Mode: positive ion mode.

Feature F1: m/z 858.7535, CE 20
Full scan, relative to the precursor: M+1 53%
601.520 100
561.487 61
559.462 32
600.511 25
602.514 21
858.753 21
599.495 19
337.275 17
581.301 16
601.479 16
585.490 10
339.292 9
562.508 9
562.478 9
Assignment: Composition C54H100NO6+; not identified further. Retention time: 8.3 min.
Assigned peaks: m/z 337.275 C21H37O3+ | m/z 559.462 C35H61NO4+• | m/z 561.487 C36H65O4+ | m/z 562.508 C32H68NO6+ | m/z 585.490 C38H65O4+ | m/z 599.495 C38H65NO4+• | m/z 600.511 C39H68O4+• | m/z 601.479 C38H65O5+ | m/z 601.520 C39H69O4+ | m/z 602.514 C38H68NO4+ | m/z 858.753 precursor

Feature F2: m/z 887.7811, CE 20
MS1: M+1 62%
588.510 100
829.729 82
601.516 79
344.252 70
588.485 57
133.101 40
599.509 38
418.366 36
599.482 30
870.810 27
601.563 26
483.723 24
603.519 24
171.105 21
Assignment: Composition C55H103N2O6+; not identified further. Another ion of the same compound would help confirm this. Retention time: 8.4 min.
Assigned peaks: m/z 133.101 C10H13+ | m/z 171.105 C12H13N+• | m/z 344.252 C26H32+• | m/z 418.366 C27H48NO2+ | m/z 588.485 C36H64N2O4+• | m/z 829.729 C53H97O6+ (C2H6N2 lost)

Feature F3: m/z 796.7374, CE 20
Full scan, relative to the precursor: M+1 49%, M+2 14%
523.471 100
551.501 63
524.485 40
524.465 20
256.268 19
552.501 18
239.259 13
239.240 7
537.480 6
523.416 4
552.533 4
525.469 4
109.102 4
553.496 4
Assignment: Composition C49H98NO6+; not identified further. Class: Glycerolipids. Retention time: 8.6 min.
Assigned peaks: m/z 523.471 C33H63O4+ | m/z 524.465 C32H62NO4+ | m/z 551.501 C35H67O4+ | m/z 552.501 C34H66NO4+ | m/z 552.533 C35H70NO3+

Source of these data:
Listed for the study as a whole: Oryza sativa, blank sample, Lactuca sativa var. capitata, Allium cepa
Mass spectrometer: Waters Xevo G2 Q-Tof
Sample: biomaterial provider: NARO Genebank; bio material: MAFF:JP71261; cultivar: Jarjan; organism: Oryza sativa; tissue: caryopsis
Data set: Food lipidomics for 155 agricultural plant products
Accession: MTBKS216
